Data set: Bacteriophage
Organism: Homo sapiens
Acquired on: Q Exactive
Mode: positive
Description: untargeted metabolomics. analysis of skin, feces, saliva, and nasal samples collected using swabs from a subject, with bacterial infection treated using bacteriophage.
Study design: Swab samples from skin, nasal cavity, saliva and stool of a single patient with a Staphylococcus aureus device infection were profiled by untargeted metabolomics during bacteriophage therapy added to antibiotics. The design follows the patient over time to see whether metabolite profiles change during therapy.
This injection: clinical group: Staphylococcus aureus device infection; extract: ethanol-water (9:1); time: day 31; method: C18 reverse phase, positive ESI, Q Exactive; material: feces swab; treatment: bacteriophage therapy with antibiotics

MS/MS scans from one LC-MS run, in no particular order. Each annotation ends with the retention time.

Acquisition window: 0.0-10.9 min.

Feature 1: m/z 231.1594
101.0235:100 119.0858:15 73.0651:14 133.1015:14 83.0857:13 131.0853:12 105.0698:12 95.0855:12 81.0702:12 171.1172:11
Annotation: Likely formula C12H22O4 ([M+H]+, ion C12H23O4+). Confidence 1.00. Observed at 5.1 min.
Assigned peaks: m/z 73.0651 C4H9O+; m/z 81.0702 C6H9+; m/z 83.0857 C6H11+; m/z 95.0855 C7H11+; m/z 101.0235 C4H5O3+; m/z 105.0698 C8H9+; m/z 119.0858 C9H11+; m/z 131.0853 C10H11+; m/z 133.1015 C10H13+ (loss of C2H10O4)
Possible structures for C12H22O4 [M+H]+ (probability): 0.19 Dibutyl succinate, CCCCOC(=O)CCC(=O)OCCCC; 0.03 Di-tert-butyl succinate, CC(C)(C)OC(=O)CCC(=O)OC(C)(C)C; 0.78 not listed

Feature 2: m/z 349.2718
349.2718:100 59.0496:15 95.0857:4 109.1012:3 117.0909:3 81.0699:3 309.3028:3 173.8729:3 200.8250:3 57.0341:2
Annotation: The ion is C20H38NaO3+. Another ion of the same compound would help confirm this. Confidence 0.97. Observed at 6.8 min.
Assigned peaks: m/z 57.0341 C3H5O+; m/z 59.0496 C3H7O+; m/z 81.0699 C6H9+; m/z 95.0857 C7H11+; m/z 109.1012 C8H13+; m/z 117.0909 C6H13O2+; m/z 349.2718 C20H38NaO3+ (precursor)

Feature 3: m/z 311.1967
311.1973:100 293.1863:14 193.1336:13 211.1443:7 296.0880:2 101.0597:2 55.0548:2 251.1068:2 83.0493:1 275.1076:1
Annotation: Tentative composition C16H27N2O4+. Confidence 0.53. Observed at 2.5 min.
Assigned peaks: m/z 55.0548 C4H7+; m/z 83.0493 C5H7O+; m/z 101.0597 C5H9O2+; m/z 193.1336 C11H17N2O+; m/z 211.1443 C11H19N2O2+; m/z 293.1863 C16H25N2O3+ (loss of H2O); m/z 311.1973 C16H27N2O4+ (precursor)

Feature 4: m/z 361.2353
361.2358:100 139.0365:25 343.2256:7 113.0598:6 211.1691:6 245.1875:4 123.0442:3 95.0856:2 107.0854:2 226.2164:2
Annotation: Likely formula C20H34O4 ([M+Na]+, ion C20H34NaO4+). Confidence 0.91. Observed at 4.5 min.
Assigned peaks: m/z 95.0856 C7H11+; m/z 107.0854 C8H11+; m/z 113.0598 C6H9O2+; m/z 123.0442 C7H7O2+; m/z 139.0365 C5H8NaO3+; m/z 211.1691 C13H23O2+; m/z 245.1875 C15H26NaO+; m/z 343.2256 C20H32NaO3+ (loss of H2O); m/z 361.2358 C20H34NaO4+ (precursor)

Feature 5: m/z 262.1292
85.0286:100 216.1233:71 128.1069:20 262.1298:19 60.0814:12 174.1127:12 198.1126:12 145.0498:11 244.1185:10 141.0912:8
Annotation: acylcarnitine; CAR 4:1;O2; C11H19NO6; [M+H]+. Observed at 0.4 min.
Assigned peaks: m/z 60.0814 C3H10N+; m/z 85.0286 C4H5O2+; m/z 128.1069 C7H14NO+; m/z 141.0912 C8H13O2+; m/z 145.0498 C6H9O4+; m/z 174.1127 C8H16NO3+ (loss of C3H4O3); m/z 198.1126 C10H16NO3+ (loss of CH2O2 + H2O); m/z 216.1233 C10H18NO4+ (loss of CH2O2); m/z 244.1185 C11H18NO5+ (loss of H2O); m/z 262.1298 C11H20NO6+ (precursor)

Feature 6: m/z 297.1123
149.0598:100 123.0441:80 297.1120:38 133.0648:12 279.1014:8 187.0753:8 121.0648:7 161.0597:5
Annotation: The ion is C18H17O4+. Confidence 1.00. Observed at 3.3 min.
Assigned peaks: m/z 121.0648 C8H9O+; m/z 123.0441 C7H7O2+; m/z 133.0648 C9H9O+; m/z 149.0598 C9H9O2+; m/z 161.0597 C10H9O2+; m/z 187.0753 C12H11O2+; m/z 279.1014 C18H15O3+ (loss of H2O); m/z 297.1120 C18H17O4+ (precursor)

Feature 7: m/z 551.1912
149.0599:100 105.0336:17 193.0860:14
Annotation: The ion is C30H31O10+. Likely class: Benzene and substituted derivatives. Confidence 0.99. Observed at 5.4 min.
Assigned peaks: m/z 105.0336 C7H5O+; m/z 149.0599 C9H9O2+; m/z 193.0860 C11H13O3+

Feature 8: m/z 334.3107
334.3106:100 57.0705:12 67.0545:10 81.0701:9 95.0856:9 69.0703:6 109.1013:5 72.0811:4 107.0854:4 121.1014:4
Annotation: The ion is C22H40NO+. Likely class: Fatty Acyls. Confidence 1.00. Observed at 6.8 min.
Assigned peaks: m/z 57.0705 C4H9+; m/z 67.0545 C5H7+; m/z 69.0703 C5H9+; m/z 72.0811 C4H10N+; m/z 81.0701 C6H9+; m/z 95.0856 C7H11+; m/z 107.0854 C8H11+; m/z 109.1013 C8H13+; m/z 121.1014 C9H13+; m/z 334.3106 C22H40NO+ (precursor)

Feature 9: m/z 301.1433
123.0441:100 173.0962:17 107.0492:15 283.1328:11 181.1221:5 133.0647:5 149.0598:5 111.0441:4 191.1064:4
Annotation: The ion is C18H21O4+. Confidence 1.00. Observed at 3.0 min.
Assigned peaks: m/z 107.0492 C7H7O+; m/z 111.0441 C6H7O2+; m/z 123.0441 C7H7O2+; m/z 133.0647 C9H9O+; m/z 149.0598 C9H9O2+; m/z 173.0962 C12H13O+; m/z 181.1221 C11H17O2+; m/z 191.1064 C12H15O2+; m/z 283.1328 C18H19O3+ (loss of H2O)
Possible structures (probability): 0.05 Oc1cccc(CC2COCC2Cc2cc(O)cc(O)c2)c1 as [M+H]+ (in silico); 0.05 4-Hydroxyenterodiol, OCC(Cc1cccc(O)c1)C(CO)Cc1ccc(O)c(O)c1 as [M+H-H2O]+; 0.90 not listed

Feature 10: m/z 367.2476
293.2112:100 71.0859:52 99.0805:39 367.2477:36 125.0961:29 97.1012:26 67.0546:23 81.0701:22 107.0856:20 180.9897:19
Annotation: The ion is C21H35O5+. Confidence 0.96. Observed at 4.7 min.
Assigned peaks: m/z 67.0546 C5H7+; m/z 71.0859 C5H11+; m/z 81.0701 C6H9+; m/z 97.1012 C7H13+; m/z 99.0805 C6H11O+; m/z 107.0856 C8H11+; m/z 125.0961 C8H13O+; m/z 293.2112 C18H29O3+ (loss of C3H6O2); m/z 367.2477 C21H35O5+ (precursor)

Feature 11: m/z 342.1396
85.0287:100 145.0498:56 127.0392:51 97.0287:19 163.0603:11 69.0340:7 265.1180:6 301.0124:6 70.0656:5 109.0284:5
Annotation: The ion is C12H24NO10+. Confidence 1.00. Observed at 0.4 min.
Assigned peaks: m/z 69.0340 C4H5O+; m/z 85.0287 C4H5O2+; m/z 97.0287 C5H5O2+; m/z 109.0284 C6H5O2+; m/z 127.0392 C6H7O3+; m/z 145.0498 C6H9O4+; m/z 163.0603 C6H11O5+

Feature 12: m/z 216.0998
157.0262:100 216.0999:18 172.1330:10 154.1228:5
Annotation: The ion is C11H15NNaO2+. Another ion of the same compound would help confirm this. Confidence 0.98. Observed at 1.9 min.
Assigned peaks: m/z 157.0262 C8H6NaO2+ (loss of C3H9N); m/z 216.0999 C11H15NNaO2+ (precursor)

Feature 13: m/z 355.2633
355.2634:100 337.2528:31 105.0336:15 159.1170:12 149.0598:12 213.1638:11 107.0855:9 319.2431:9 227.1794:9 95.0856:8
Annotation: The ion is C24H35O2+. Likely class: Steroids and steroid derivatives. Confidence 1.00. Observed at 4.9 min.
Assigned peaks: m/z 95.0856 C7H11+; m/z 105.0336 C7H5O+; m/z 107.0855 C8H11+; m/z 149.0598 C9H9O2+; m/z 159.1170 C12H15+; m/z 213.1638 C16H21+; m/z 227.1794 C17H23+; m/z 319.2431 C24H31+ (loss of 2 H2O); m/z 337.2528 C24H33O+ (loss of H2O); m/z 355.2634 C24H35O2+ (precursor)

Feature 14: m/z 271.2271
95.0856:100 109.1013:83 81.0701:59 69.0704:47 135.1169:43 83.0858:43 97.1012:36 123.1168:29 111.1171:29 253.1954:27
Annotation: Level 3: related to the [M+H]+ ion of 8-hydroxy-8-(3-octyloxiran-2-yl)octanoic acid, CCCCCCCCC1OC1C(O)CCCCCCC(=O)O, with -C2H4O (-44.0262 Da). So [M+H]+ of C16H30O3. The link is tentative. Observed at 5.2 min.
Assigned peaks: m/z 69.0704 C5H9+; m/z 81.0701 C6H9+; m/z 83.0858 C6H11+; m/z 95.0856 C7H11+; m/z 97.1012 C7H13+; m/z 109.1013 C8H13+; m/z 111.1171 C8H15+; m/z 123.1168 C9H15+; m/z 135.1169 C10H15+

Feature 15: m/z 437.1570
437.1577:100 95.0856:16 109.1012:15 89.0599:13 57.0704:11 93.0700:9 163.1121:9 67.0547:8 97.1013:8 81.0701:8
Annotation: Likely formula C23H26O7 ([M+Na]+, ion C23H26NaO7+). Confidence 0.90. Observed at 5.3 min.
Assigned peaks: m/z 57.0704 C4H9+; m/z 67.0547 C5H7+; m/z 81.0701 C6H9+; m/z 89.0599 C4H9O2+; m/z 93.0700 C7H9+; m/z 95.0856 C7H11+; m/z 97.1013 C7H13+; m/z 109.1012 C8H13+; m/z 163.1121 C11H15O+; m/z 437.1577 C23H26NaO7+ (precursor)

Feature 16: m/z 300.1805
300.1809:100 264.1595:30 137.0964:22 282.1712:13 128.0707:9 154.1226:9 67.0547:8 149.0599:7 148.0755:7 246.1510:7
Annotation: The ion is C15H26NO5+. Confidence 0.99. Observed at 3.2 min.
Assigned peaks: m/z 67.0547 C5H7+; m/z 128.0707 C6H10NO2+; m/z 137.0964 C9H13O+; m/z 148.0755 C9H10NO+; m/z 149.0599 C9H9O2+; m/z 154.1226 C9H16NO+; m/z 264.1595 C15H22NO3+ (loss of 2 H2O); m/z 282.1712 C15H24NO4+ (loss of H2O); m/z 300.1809 C15H26NO5+ (precursor)

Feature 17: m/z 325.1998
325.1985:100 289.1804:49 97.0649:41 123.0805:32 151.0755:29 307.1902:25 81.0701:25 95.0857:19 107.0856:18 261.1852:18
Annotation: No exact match. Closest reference: FA 18:2;O3 ([M+H-H2O]+ 311.2217), shifted by +13.9793 (+O -H2). That gives C18H29O5+. The formula is firmer than the structure. Observed at 3.9 min.
Assigned peaks: m/z 81.0701 C6H9+; m/z 95.0857 C7H11+; m/z 97.0649 C6H9O+; m/z 107.0856 C8H11+; m/z 123.0805 C8H11O+; m/z 151.0755 C9H11O2+; m/z 289.1804 C18H25O3+ (loss of 2 H2O); m/z 307.1902 C18H27O4+ (loss of H2O); m/z 325.1985 C18H29O5+ (precursor)

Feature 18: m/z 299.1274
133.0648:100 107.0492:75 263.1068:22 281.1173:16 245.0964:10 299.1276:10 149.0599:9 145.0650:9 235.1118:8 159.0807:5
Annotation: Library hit: Enterolactone; C18H18O4; [M+H]+; O=C1OCC(Cc2cccc(O)c2)C1Cc1cccc(O)c1. Belongs to Furanoid lignans. Observed at 3.7 min.
Assigned peaks: m/z 107.0492 C7H7O+; m/z 133.0648 C9H9O+; m/z 145.0650 C10H9O+; m/z 149.0599 C9H9O2+; m/z 159.0807 C11H11O+; m/z 235.1118 C17H15O+ (loss of CH2O2 + H2O); m/z 245.0964 C18H13O+ (loss of 3 H2O); m/z 263.1068 C18H15O2+ (loss of 2 H2O); m/z 281.1173 C18H17O3+ (loss of H2O); m/z 299.1276 C18H19O4+ (precursor)

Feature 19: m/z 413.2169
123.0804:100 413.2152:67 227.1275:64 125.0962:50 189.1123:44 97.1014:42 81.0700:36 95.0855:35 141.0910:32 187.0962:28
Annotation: Formula C21H32O8 ([M+H]+), rings plus double bonds: 6. No structure assigned. Observed at 3.8 min.
Assigned peaks: m/z 81.0700 C6H9+; m/z 95.0855 C7H11+; m/z 97.1014 C7H13+; m/z 123.0804 C8H11O+; m/z 125.0962 C8H13O+; m/z 141.0910 C8H13O2+; m/z 187.0962 C9H15O4+; m/z 189.1123 C9H17O4+; m/z 227.1275 C12H19O4+; m/z 413.2152 C21H33O8+ (precursor)

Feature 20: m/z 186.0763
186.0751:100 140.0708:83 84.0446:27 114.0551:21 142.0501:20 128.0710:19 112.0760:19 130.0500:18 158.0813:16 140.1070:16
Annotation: The ion is C8H12NO4+. Likely class: Carboxylic acids and derivatives. Confidence 1.00. Observed at 0.4 min.
Assigned peaks: m/z 84.0446 C4H6NO+; m/z 112.0760 C6H10NO+ (loss of C2H2O3); m/z 114.0551 C5H8NO2+ (loss of C3H4O2); m/z 128.0710 C6H10NO2+ (loss of C2H2O2); m/z 130.0500 C5H8NO3+ (loss of C3H4O); m/z 140.0708 C7H10NO2+ (loss of CH2O2); m/z 142.0501 C6H8NO3+ (loss of C2H4O); m/z 158.0813 C7H12NO3+ (loss of CO); m/z 186.0751 C8H12NO4+ (precursor)

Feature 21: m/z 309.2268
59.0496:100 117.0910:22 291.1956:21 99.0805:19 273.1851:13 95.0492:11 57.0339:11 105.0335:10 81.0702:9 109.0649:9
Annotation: Likely formula C15H32O6 ([M+H]+, ion C15H33O6+). Confidence 0.97. Observed at 3.1 min.
Assigned peaks: m/z 57.0339 C3H5O+; m/z 59.0496 C3H7O+; m/z 81.0702 C6H9+; m/z 95.0492 C6H7O+; m/z 99.0805 C6H11O+; m/z 105.0335 C7H5O+; m/z 109.0649 C7H9O+; m/z 117.0910 C6H13O2+
Possible structures for C15H32O6 [M+H]+ (probability): 0.25 PPG (5), CC(O)COC(C)COC(C)COC(C)COC(C)CO; 0.05 OCCCOCCCOCCCOCCCOCCCO; 0.70 not listed

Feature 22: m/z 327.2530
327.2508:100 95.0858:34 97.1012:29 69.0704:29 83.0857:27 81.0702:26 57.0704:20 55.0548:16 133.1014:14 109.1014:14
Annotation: C19H34O4, [M+H]+: Nephromopsic acid or an isomer (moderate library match). C(CCCCCCCCC)CCCC1OC(=O)C(C)C1C(=O)O The spectrum does not separate it from Neodihydroprotolichesterinic acid. Compound class: Lactones. Observed at 5.0 min.
Assigned peaks: m/z 55.0548 C4H7+; m/z 57.0704 C4H9+; m/z 69.0704 C5H9+; m/z 81.0702 C6H9+; m/z 83.0857 C6H11+; m/z 95.0858 C7H11+; m/z 97.1012 C7H13+; m/z 109.1014 C8H13+; m/z 133.1014 C10H13+; m/z 327.2508 C19H35O4+ (precursor)

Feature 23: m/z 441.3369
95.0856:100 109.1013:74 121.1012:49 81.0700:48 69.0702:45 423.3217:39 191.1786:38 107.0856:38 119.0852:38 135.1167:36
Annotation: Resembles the [M+H-H2O]+ spectrum of enoxolone (CC1(C(=O)O)CCC2(C)CCC3(C)C(=CC(=O)C4C5(C)CCC(O)C(C)(C)C5CCC43C)C2C1, m/z 453.3363); the precursor differs by -C. Ion formula C29H45O3+. The link is tentative. Observed at 6.6 min.
Assigned peaks: m/z 69.0702 C5H9+; m/z 81.0700 C6H9+; m/z 95.0856 C7H11+; m/z 107.0856 C8H11+; m/z 109.1013 C8H13+; m/z 119.0852 C9H11+; m/z 121.1012 C9H13+; m/z 135.1167 C10H15+

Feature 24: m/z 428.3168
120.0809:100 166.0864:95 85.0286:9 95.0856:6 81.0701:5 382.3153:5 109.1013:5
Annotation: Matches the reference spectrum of FA 18:2 amide of phenylalanine: C27H41NO3, ion [M+H]+. Belongs to N-acyl amide. Observed at 6.5 min.
Assigned peaks: m/z 81.0701 C6H9+; m/z 85.0286 C4H5O2+; m/z 95.0856 C7H11+; m/z 109.1013 C8H13+; m/z 120.0809 C8H10N+; m/z 166.0864 C9H12NO2+

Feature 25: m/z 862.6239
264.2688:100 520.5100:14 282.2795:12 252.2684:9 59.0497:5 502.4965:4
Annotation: C46H87NO13, [M+H]+: Hex2Cer 18:1;O2/16:0 or an isomer (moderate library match). (dihexosylceramide). Observed at 7.6 min.
Assigned peaks: m/z 252.2684 C17H34N+; m/z 264.2688 C18H34N+; m/z 282.2795 C18H36NO+; m/z 520.5100 C34H66NO2+

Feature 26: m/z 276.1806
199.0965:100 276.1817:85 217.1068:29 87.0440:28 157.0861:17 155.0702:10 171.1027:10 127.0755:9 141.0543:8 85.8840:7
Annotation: The ion is C13H26NO5+. Confidence 0.99. Observed at 1.2 min.
Assigned peaks: m/z 87.0440 C4H7O2+; m/z 127.0755 C7H11O2+; m/z 141.0543 C7H9O3+; m/z 157.0861 C8H13O3+; m/z 171.1027 C9H15O3+; m/z 199.0965 C10H15O4+ (loss of C3H11NO); m/z 217.1068 C10H17O5+ (loss of C3H9N); m/z 276.1817 C13H26NO5+ (precursor)

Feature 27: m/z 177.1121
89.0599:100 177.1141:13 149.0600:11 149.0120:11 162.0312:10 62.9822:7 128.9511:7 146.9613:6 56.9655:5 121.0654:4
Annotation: The ion is C8H17O4+. Confidence 0.97. Observed at 0.7 min.
Assigned peaks: m/z 89.0599 C4H9O2+ (loss of C4H8O2); m/z 177.1141 C8H17O4+ (precursor)

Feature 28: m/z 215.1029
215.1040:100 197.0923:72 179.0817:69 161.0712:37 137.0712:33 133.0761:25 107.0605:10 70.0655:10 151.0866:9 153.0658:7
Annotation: Likely formula C9H14N2O4 ([M+H]+, ion C9H15N2O4+). Confidence 0.96. Observed at 0.4 min.
Assigned peaks: m/z 70.0655 C4H8N+; m/z 107.0605 C6H7N2+; m/z 133.0761 C8H9N2+ (loss of CH6O4); m/z 137.0712 C7H9N2O+ (loss of C2H6O3); m/z 151.0866 C8H11N2O+ (loss of CH2O2 + H2O); m/z 153.0658 C7H9N2O2+ (loss of C2H6O2); m/z 161.0712 C9H9N2O+ (loss of 3 H2O); m/z 179.0817 C9H11N2O2+ (loss of 2 H2O); m/z 197.0923 C9H13N2O3+ (loss of H2O); m/z 215.1040 C9H15N2O4+ (precursor)

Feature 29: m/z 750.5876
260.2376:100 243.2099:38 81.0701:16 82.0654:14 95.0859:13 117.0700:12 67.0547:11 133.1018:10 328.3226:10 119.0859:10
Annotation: The ion is C44H80NO8+. Likely class: Sphingolipids. Confidence 0.93. Observed at 7.5 min.
Assigned peaks: m/z 67.0547 C5H7+; m/z 81.0701 C6H9+; m/z 82.0654 C5H8N+; m/z 95.0859 C7H11+; m/z 117.0700 C9H9+; m/z 119.0859 C9H11+; m/z 133.1018 C10H13+; m/z 260.2376 C18H30N+

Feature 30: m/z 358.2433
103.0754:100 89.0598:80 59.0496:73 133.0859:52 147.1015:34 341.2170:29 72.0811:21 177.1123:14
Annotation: The ion is C15H36NO8+. Likely class: Organooxygen compounds. Confidence 1.00. Observed at 2.5 min.
Assigned peaks: m/z 59.0496 C3H7O+; m/z 89.0598 C4H9O2+; m/z 103.0754 C5H11O2+; m/z 133.0859 C6H13O3+; m/z 147.1015 C7H15O3+; m/z 177.1123 C8H17O4+; m/z 341.2170 C15H33O8+ (loss of NH3)

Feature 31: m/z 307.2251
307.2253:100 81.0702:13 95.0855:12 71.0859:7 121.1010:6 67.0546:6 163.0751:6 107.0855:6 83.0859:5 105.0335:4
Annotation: The ion is C19H31O3+. Confidence 1.00. Observed at 5.3 min.
Assigned peaks: m/z 67.0546 C5H7+; m/z 71.0859 C5H11+; m/z 81.0702 C6H9+; m/z 83.0859 C6H11+; m/z 95.0855 C7H11+; m/z 105.0335 C7H5O+; m/z 107.0855 C8H11+; m/z 121.1010 C9H13+; m/z 163.0751 C10H11O2+; m/z 307.2253 C19H31O3+ (precursor)

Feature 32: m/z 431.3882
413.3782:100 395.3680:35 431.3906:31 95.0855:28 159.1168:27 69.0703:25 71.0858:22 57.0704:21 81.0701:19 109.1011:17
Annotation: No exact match. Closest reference: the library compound, CC(C)CCCC(C)C1CCC2C3CC4OC45CC(O)CCC5(C)C3CCC12C ([M+H]+ 403.3571), shifted by +28.0313 (+C2H4). Ion C29H51O2+, neutral C29H50O2. The link is tentative. Observed at 7.0 min.
Assigned peaks: m/z 69.0703 C5H9+; m/z 71.0858 C5H11+; m/z 81.0701 C6H9+; m/z 95.0855 C7H11+; m/z 109.1011 C8H13+; m/z 159.1168 C12H15+; m/z 395.3680 C29H47+ (loss of 2 H2O); m/z 413.3782 C29H49O+ (loss of H2O); m/z 431.3906 C29H51O2+ (precursor)
